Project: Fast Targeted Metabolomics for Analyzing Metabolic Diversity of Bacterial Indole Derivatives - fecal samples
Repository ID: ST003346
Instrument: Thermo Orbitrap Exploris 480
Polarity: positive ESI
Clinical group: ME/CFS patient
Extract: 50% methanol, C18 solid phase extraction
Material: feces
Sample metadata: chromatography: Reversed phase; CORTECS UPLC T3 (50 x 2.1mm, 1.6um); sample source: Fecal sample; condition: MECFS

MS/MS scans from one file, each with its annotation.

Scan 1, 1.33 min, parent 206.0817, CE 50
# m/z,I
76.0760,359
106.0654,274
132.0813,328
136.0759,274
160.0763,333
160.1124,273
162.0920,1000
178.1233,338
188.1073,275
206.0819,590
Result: Ion formula C11H12NO3+; adduct and structure open. Confidence 0.99.
Peak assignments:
m/z 106.0654 C7H8N+
m/z 132.0813 C9H10N+ (loss of C2H2O3)
m/z 136.0759 C8H10NO+ (loss of C3H2O2)
m/z 160.0763 C10H10NO+ (loss of CH2O2)
m/z 162.0920 C10H12NO+ (loss of CO2)
m/z 206.0819 C11H12NO3+ precursor

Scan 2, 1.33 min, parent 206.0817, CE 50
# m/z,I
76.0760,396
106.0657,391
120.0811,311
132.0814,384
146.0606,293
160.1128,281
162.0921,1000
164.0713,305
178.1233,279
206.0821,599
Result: Ion C11H12NO3+, likely [M+H]+ of C11H11NO3; structure open. Confidence 0.82.
Peak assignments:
m/z 106.0657 C7H8N+
m/z 120.0811 C8H10N+ (loss of C3H2O3)
m/z 132.0814 C9H10N+ (loss of C2H2O3)
m/z 146.0606 C9H8NO+ (loss of C2H4O2)
m/z 162.0921 C10H12NO+ (loss of CO2)
m/z 164.0713 C9H10NO2+ (loss of C2H2O)
m/z 206.0821 C11H12NO3+ precursor

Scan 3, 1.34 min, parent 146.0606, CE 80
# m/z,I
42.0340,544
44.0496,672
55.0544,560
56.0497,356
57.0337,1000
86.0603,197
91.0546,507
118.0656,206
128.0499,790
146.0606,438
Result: Ion formula C9H8NO+; adduct and structure open. Confidence 1.00.
Peak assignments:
m/z 42.0340 C2H4N+
m/z 57.0337 C3H5O+ (loss of C6H3N)
m/z 91.0546 C7H7+ (loss of C2HNO)
m/z 118.0656 C8H8N+ (loss of CO)
m/z 128.0499 C9H6N+ (loss of H2O)
m/z 146.0606 C9H8NO+ precursor
